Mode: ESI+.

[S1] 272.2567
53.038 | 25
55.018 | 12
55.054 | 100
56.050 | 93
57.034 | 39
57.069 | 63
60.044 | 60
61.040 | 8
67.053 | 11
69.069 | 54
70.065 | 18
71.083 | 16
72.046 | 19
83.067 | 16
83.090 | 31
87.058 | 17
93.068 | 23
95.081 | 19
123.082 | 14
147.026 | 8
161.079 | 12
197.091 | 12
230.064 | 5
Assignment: Composition C16H34NO2+; not identified further. Confidence 0.99. Elutes at 2.2 min.
Annotated peaks: 53.038: C4H5+ | 55.018: C3H3O+ | 55.054: C4H7+ | 56.050: C3H6N+ | 57.034: C3H5O+ | 57.069: C4H9+ | 60.044: C2H6NO+ | 67.053: C5H7+ | 69.069: C5H9+ | 70.065: C4H8N+ | 72.046: C3H6NO+ | 93.068: C7H9+

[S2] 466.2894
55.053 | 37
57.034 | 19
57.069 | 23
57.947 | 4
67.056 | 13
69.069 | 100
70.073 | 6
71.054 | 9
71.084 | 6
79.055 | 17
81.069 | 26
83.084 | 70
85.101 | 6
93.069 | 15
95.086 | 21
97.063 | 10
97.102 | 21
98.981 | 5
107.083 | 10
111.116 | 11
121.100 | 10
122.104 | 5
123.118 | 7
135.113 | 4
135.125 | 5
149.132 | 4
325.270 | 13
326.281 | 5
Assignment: Composition C22H45NO7P+; not identified further. Class: Glycerophospholipids. Confidence 0.98. Elutes at 2.2 min.
Annotated peaks: 55.053: C4H7+ | 57.034: C3H5O+ | 57.069: C4H9+ | 69.069: C5H9+ | 71.084: C5H11+ | 79.055: C6H7+ | 81.069: C6H9+ | 83.084: C6H11+ | 85.101: C6H13+ | 93.069: C7H9+ | 95.086: C7H11+ | 97.102: C7H13+ | 111.116: C8H15+ | 121.100: C9H13+ | 123.118: C9H15+ | 149.132: C11H17+ | 325.270: C20H37O3+

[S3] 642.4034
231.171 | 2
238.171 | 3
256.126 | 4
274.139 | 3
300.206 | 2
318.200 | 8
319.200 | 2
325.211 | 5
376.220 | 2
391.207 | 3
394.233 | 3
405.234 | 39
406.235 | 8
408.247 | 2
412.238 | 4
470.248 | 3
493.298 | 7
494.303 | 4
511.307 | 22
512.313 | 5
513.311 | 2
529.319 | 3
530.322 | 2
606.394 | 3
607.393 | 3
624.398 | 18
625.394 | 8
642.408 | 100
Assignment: C31H56N5O9+; most likely C31H55N5O9 as [M+H]+. No structure assigned. Confidence 0.95. Elutes at 2.2 min.
Annotated peaks: 274.139: C11H20N3O5+ | 300.206: C18H26N3O+ | 318.200: C14H28N3O5+ | 325.211: C17H29N2O4+ | 394.233: C20H32N3O5+ | 412.238: C15H34N5O8+ | 470.248: C22H36N3O8+ | 511.307: C25H43N4O7+ | 529.319: C25H45N4O8+ | 624.398: C31H54N5O8+ | 642.408: precursor
Ranked candidates for C31H55N5O9 [M+H]+: Stephensiolide D, CCCCCCCCCC(=O)NC1C(=O)NC(CO)C(=O)NC(CO)C(=O)NC(C(C)C)C(=O)NC(C(C)CC)C(=O)OC1C, p=0.49 | not listed, p=0.51

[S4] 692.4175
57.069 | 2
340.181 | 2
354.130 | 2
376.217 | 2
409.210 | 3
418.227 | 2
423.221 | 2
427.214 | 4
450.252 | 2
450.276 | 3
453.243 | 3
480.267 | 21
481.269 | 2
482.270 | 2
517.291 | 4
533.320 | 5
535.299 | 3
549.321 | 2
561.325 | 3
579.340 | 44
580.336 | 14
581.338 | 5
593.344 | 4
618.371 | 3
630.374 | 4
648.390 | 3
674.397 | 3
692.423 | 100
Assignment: C33H59N5NaO9+; most likely C33H59N5O9 as [M+Na]+. No structure assigned. Confidence 0.93. Elutes at 2.4 min.
Annotated peaks: 57.069: C4H9+ | 409.210: C19H29N4O6+ | 630.374: C32H53N3NaO8+ | 692.423: precursor
Ranked candidates for C33H59N5O9 [M+Na]+: Stephensiolide I, CCCCCCCCCCCC(=O)NC1C(=O)NC(CO)C(=O)NC(CO)C(=O)NC(C(C)C)C(=O)NC(C(C)CC)C(=O)OC1C, p=0.41 | not listed, p=0.59

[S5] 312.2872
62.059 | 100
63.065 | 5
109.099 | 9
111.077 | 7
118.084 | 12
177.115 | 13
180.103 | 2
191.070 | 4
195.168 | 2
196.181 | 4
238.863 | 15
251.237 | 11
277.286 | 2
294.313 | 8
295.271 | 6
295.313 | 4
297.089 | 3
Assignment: [M+H]+ of NAE 17:1, C19H37NO2 (rule-based lipid annotation). Elutes at 2.7 min.
Annotated peaks: 62.059: C2H8NO+ | 118.084: C5H12NO2+ | 251.237: C17H31O+

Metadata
Organism: Antarctic bacteria
Acquired on: Agilent QTOF
Treatment: untreated control
Medium: R2YE
Study: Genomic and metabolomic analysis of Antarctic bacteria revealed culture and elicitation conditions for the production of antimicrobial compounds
Keywords: Metabolome, Antarctic, Bacteria
